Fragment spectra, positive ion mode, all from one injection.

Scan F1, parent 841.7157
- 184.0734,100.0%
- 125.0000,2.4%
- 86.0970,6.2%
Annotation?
Level 3: SM 44:2;O2 | C49H97N2O6P | [M+H]+. RT 25.2 min. Collision energy 30.
Peak formulas, by exact mass: 86.0970 C5H12N+ | 184.0734 C5H15NO4P+

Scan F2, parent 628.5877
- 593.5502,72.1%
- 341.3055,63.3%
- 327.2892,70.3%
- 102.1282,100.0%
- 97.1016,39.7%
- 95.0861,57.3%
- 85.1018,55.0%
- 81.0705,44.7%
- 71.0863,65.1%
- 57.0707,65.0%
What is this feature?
Composition C38H78NO5+; not identified further. Likely class: Glycerolipids. Confidence 1.00. RT 25.2 min. Collision energy 30.
Peak formulas, by exact mass: 57.0707 C4H9+ | 71.0863 C5H11+ | 81.0705 C6H9+ | 85.1018 C6H13+ | 95.0861 C7H11+ | 97.1016 C7H13+ | 327.2892 C20H39O3+ | 341.3055 C21H41O3+ | 593.5502 C38H73O4+ (loss of H2O + NH3)

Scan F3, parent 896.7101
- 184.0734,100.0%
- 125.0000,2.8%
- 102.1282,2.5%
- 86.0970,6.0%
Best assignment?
phosphatidylcholine; PC 44:3; C52H98NO8P; [M+H]+. RT 25.2 min. Collision energy 30.
Peak formulas, by exact mass: 86.0970 C5H12N+ | 184.0734 C5H15NO4P+

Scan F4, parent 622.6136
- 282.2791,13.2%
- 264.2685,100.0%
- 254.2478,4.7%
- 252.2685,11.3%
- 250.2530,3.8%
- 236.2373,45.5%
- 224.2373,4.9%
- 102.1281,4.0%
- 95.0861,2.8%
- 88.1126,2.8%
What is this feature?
Level 3: Cer 40:1;O2 | C40H79NO3 | [M+H]+. RT 25.2 min. Collision energy 30.
Peak formulas, by exact mass: 102.1281 C6H16N+ | 224.2373 C15H30N+ | 236.2373 C16H30N+ | 252.2685 C17H34N+ | 254.2478 C16H32NO+ | 264.2685 C18H34N+ | 282.2791 C18H36NO+

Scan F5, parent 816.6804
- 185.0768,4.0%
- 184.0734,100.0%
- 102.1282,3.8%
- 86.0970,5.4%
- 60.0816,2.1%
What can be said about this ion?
Lipid: PC O-39:1 (C47H94NO7P, [M+H]+). RT 25.2 min. Collision energy 30.
Peak formulas, by exact mass: 86.0970 C5H12N+ | 184.0734 C5H15NO4P+

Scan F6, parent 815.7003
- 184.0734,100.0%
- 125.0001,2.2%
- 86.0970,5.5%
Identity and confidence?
SM 42:1;O2, C47H95N2O6P, [M+H]+; sphingomyelin by its class-specific fragments. RT 25.3 min. Collision energy 30.
Peak formulas, by exact mass: 86.0970 C5H12N+ | 184.0734 C5H15NO4P+

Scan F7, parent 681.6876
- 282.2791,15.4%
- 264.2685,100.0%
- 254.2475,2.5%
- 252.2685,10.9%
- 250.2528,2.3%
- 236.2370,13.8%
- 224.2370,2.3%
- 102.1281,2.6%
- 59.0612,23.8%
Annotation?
Formula C43H88N2O3 ([M+H]+), rings plus double bonds: 1. No structure assigned. RT 25.3 min. Collision energy 30.
Peak formulas, by exact mass: 59.0612 C2H7N2+ | 236.2370 C16H30N+ | 252.2685 C17H34N+ | 264.2685 C18H34N+ | 282.2791 C18H36NO+

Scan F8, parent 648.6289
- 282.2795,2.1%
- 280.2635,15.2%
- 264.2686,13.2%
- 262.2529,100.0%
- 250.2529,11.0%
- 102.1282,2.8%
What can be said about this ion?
Likely formula C42H81NO3 ([M+H]+, ion C42H82NO3+). Likely class: Fatty Acyls. Confidence 0.98. RT 25.3 min. Collision energy 30.
Peak formulas, by exact mass: 250.2529 C17H32N+ | 262.2529 C18H32N+ | 264.2686 C18H34N+ | 280.2635 C18H34NO+

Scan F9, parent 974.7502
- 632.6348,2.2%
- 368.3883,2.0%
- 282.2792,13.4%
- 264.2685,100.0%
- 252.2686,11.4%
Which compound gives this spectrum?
Likely formula C54H103NO13 ([M+H]+, ion C54H104NO13+). Likely class: Sphingolipids. Confidence 1.00. RT 25.3 min. Collision energy 30.
Peak formulas, by exact mass: 252.2686 C17H34N+ | 264.2685 C18H34N+ | 282.2792 C18H36NO+

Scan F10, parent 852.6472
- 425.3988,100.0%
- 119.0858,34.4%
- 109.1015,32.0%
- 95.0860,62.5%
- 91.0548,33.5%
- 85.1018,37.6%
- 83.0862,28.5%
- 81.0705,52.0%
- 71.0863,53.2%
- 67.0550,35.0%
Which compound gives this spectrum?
Composition C49H91NO8P+; not identified further. Likely class: Glycerophospholipids. Confidence 0.98. RT 25.4 min. Collision energy 30.
Peak formulas, by exact mass: 67.0550 C5H7+ | 71.0863 C5H11+ | 81.0705 C6H9+ | 83.0862 C6H11+ | 85.1018 C6H13+ | 91.0548 C7H7+ | 95.0860 C7H11+ | 109.1015 C8H13+ | 119.0858 C9H11+ | 425.3988 C27H53O3+

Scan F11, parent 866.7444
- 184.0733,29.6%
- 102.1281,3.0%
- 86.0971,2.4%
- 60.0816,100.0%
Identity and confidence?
Unknown. RT 25.4 min. Collision energy 30.

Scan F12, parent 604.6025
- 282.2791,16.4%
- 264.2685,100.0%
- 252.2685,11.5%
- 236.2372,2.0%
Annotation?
Cer 18:1;O2/22:0, C40H79NO3, [M+H-H2O]+; ceramide by its class-specific fragments. RT 25.4 min. Collision energy 30.
Peak formulas, by exact mass: 252.2685 C17H34N+ | 264.2685 C18H34N+ | 282.2791 C18H36NO+

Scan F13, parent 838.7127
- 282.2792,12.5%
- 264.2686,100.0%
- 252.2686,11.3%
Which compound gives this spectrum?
Level 3: HexCer 18:1;O2/26:1 | C50H95NO8 | [M+H]+. RT 25.4 min. Collision energy 30.
Peak formulas, by exact mass: 252.2686 C17H34N+ | 264.2686 C18H34N+ | 282.2792 C18H36NO+

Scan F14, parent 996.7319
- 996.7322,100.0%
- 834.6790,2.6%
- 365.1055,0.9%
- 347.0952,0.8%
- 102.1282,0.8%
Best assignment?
Lipid Hex2Cer 42:1;O2 (C54H103NO13, [M+Na]+); chains and positions are not fixed. Confidence 0.99. RT 25.4 min. Collision energy 30.
Peak formulas, by exact mass: 102.1282 C6H16N+ | 347.0952 C12H20NaO10+ | 365.1055 C12H22NaO11+ | 834.6790 C48H93NNaO8+ | 996.7322 precursor

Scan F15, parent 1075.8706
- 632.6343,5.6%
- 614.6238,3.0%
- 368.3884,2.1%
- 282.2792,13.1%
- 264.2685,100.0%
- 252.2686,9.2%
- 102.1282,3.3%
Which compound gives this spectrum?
Lipid Hex2Cer 48:1;O2 (C60H115NO13, [M+NH4]+); chains and positions are not fixed. Confidence 0.92. RT 25.4 min. Collision energy 30.
Peak formulas, by exact mass: 252.2686 C17H34N+ | 264.2685 C18H34N+ | 282.2792 C18H36NO+ | 632.6343 C42H82NO2+

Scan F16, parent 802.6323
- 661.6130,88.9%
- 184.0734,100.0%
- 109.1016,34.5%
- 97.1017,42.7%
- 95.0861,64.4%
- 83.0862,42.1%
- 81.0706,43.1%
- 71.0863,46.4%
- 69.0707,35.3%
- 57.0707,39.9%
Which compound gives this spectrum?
Composition C45H89NO8P+; not identified further. Likely class: Glycerophospholipids. Confidence 1.00. RT 25.4 min. Collision energy 30.
Peak formulas, by exact mass: 57.0707 C4H9+ | 69.0707 C5H9+ | 71.0863 C5H11+ | 81.0706 C6H9+ | 83.0862 C6H11+ | 95.0861 C7H11+ | 97.1017 C7H13+ | 109.1016 C8H13+ | 184.0734 C5H15NO4P+ | 661.6130 C43H81O4+

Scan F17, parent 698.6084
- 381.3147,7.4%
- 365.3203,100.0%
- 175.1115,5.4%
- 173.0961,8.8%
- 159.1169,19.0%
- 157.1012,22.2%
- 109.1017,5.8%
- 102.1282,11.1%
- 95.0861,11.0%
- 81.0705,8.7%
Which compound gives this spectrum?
Likely formula C45H76O4 ([M+NH4]+, ion C45H80NO4+). Likely class: Steroids and steroid derivatives. Confidence 0.96. RT 25.5 min. Collision energy 30.
Candidates for C45H76O4 [M+NH4]+, with the chance of each: CCCCCC=CCC=CCCCCCCCC(=O)OC1CCC2(C)C(=CC(OO)C3C2CCC2(C)C(C(C)CCCC(C)C)CCC32)C1 0.07 | none of these 0.93
Peak formulas, by exact mass: 81.0705 C6H9+ | 95.0861 C7H11+ | 109.1017 C8H13+ | 157.1012 C12H13+ | 159.1169 C12H15+ | 173.0961 C12H13O+ | 175.1115 C12H15O+ | 365.3203 C27H41+ | 381.3147 C27H41O+

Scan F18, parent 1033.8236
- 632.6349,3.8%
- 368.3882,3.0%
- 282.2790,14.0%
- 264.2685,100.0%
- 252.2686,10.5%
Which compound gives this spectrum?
Likely formula C57H109NO13 ([M+NH4]+, ion C57H113N2O13+). Confidence 0.99. RT 25.5 min. Collision energy 30.
Peak formulas, by exact mass: 252.2686 C17H34N+ | 264.2685 C18H34N+ | 282.2790 C18H36NO+

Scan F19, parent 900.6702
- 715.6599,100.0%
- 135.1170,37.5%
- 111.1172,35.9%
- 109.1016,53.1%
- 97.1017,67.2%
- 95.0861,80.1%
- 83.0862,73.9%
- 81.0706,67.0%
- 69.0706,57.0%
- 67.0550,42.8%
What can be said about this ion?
PS 44:2, C50H94NO10P, [M+H]+; phosphatidylserine by its class-specific fragments. RT 25.5 min. Collision energy 30.
Peak formulas, by exact mass: 67.0550 C5H7+ | 69.0706 C5H9+ | 81.0706 C6H9+ | 83.0862 C6H11+ | 95.0861 C7H11+ | 97.1017 C7H13+ | 109.1016 C8H13+ | 111.1172 C8H15+ | 135.1170 C10H15+ | 715.6599 C47H87O4+

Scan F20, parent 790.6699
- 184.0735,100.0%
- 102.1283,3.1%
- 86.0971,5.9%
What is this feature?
Level 3: PC O-37:0 | C45H92NO7P | [M+H]+. RT 25.6 min. Collision energy 30.
Peak formulas, by exact mass: 86.0971 C5H12N+ | 184.0735 C5H15NO4P+

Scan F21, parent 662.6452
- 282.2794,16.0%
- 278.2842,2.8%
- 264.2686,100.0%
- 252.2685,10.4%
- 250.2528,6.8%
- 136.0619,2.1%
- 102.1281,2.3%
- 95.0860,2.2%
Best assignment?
Head-group and chain ions give ceramide: Cer 18:1;O2/25:1, C43H83NO3, [M+H]+. RT 25.6 min. Collision energy 30.
Peak formulas, by exact mass: 250.2528 C17H32N+ | 252.2685 C17H34N+ | 264.2686 C18H34N+ | 282.2794 C18H36NO+

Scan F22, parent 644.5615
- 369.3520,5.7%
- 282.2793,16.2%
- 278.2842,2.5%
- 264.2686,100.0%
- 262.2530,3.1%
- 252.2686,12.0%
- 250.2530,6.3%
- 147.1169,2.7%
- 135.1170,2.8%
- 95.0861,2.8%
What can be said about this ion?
Ion formula probably C41H74NO4+. Confidence 0.60. RT 25.6 min. Collision energy 30.
Peak formulas, by exact mass: 250.2530 C17H32N+ | 252.2686 C17H34N+ | 264.2686 C18H34N+ | 282.2793 C18H36NO+ | 369.3520 C27H45+

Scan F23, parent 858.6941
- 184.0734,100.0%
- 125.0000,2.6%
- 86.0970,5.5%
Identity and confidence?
Level 3: PC 41:1 | C49H96NO8P | [M+H]+. Only the total of carbons and double bonds is known. RT 25.6 min. Collision energy 30.
Peak formulas, by exact mass: 86.0970 C5H12N+ | 184.0734 C5H15NO4P+

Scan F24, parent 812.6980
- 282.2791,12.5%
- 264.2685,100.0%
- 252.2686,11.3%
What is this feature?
Head-group and chain ions give hexosylceramide: HexCer 18:1;O2/24:0, C48H93NO8, [M+H]+. RT 25.7 min. Collision energy 30.
Peak formulas, by exact mass: 252.2686 C17H34N+ | 264.2685 C18H34N+ | 282.2791 C18H36NO+

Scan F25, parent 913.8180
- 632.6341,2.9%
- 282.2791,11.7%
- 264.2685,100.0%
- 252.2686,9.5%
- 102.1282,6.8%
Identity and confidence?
Lipid HexCer 48:1;O2 (C54H105NO8, [M+NH4]+); chains and positions are not fixed. Confidence 0.98. RT 25.7 min. Collision energy 30.
Peak formulas, by exact mass: 102.1282 C6H16N+ | 252.2686 C17H34N+ | 264.2685 C18H34N+ | 282.2791 C18H36NO+

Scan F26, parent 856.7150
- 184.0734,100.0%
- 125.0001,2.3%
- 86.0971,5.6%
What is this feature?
[M+H]+ of PC O-42:2, C50H98NO7P (rule-based lipid annotation). RT 25.7 min. Collision energy 30.
Peak formulas, by exact mass: 86.0971 C5H12N+ | 184.0734 C5H15NO4P+

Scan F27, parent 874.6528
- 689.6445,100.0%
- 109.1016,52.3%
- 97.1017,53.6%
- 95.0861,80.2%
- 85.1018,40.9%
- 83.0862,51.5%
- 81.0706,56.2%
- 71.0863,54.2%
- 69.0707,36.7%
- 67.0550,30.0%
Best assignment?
Lipid: PS 42:1 (C48H92NO10P, [M+H]+). Only the total of carbons and double bonds is known. RT 25.7 min. Collision energy 30.
Peak formulas, by exact mass: 67.0550 C5H7+ | 69.0707 C5H9+ | 71.0863 C5H11+ | 81.0706 C6H9+ | 83.0862 C6H11+ | 85.1018 C6H13+ | 95.0861 C7H11+ | 97.1017 C7H13+ | 109.1016 C8H13+ | 689.6445 C45H85O4+

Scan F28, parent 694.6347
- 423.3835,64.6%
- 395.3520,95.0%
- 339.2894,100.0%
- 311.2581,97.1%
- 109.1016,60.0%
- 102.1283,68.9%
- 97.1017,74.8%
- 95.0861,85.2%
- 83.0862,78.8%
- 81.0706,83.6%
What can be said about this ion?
Composition C43H84NO5+; not identified further. Likely class: Glycerolipids. Confidence 1.00. RT 25.8 min. Collision energy 30.
Peak formulas, by exact mass: 81.0706 C6H9+ | 83.0862 C6H11+ | 95.0861 C7H11+ | 97.1017 C7H13+ | 109.1016 C8H13+ | 311.2581 C19H35O3+ | 339.2894 C21H39O3+ | 395.3520 C25H47O3+ | 423.3835 C27H51O3+

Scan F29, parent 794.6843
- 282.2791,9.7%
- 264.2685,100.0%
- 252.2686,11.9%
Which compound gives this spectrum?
Likely formula C48H93NO8 ([M+H-H2O]+, ion C48H92NO7+). Likely class: Sphingolipids. Confidence 0.98. RT 25.8 min. Collision energy 30.
Peak formulas, by exact mass: 252.2686 C17H34N+ | 264.2685 C18H34N+ | 282.2791 C18H36NO+

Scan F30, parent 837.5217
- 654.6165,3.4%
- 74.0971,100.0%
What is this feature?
Unassigned. RT 25.8 min. Collision energy 30.

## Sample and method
Organism: Homo sapiens
Instrument: Thermo Q Exactive Orbitrap
Preparation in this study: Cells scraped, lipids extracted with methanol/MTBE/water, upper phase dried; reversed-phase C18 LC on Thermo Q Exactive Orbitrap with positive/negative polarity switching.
Run details: material: pancreatic cancer cells; extract: methanol/MTBE/water lipid extraction (upper MTBE phase); strain: MiaPaCa-2; chromatography: Reversed phase; Cadenza CD-C18 HPLC column (3.0 μm) 2.0 mm i.d. x 150 mm length (Imtakt, CD025)
Project: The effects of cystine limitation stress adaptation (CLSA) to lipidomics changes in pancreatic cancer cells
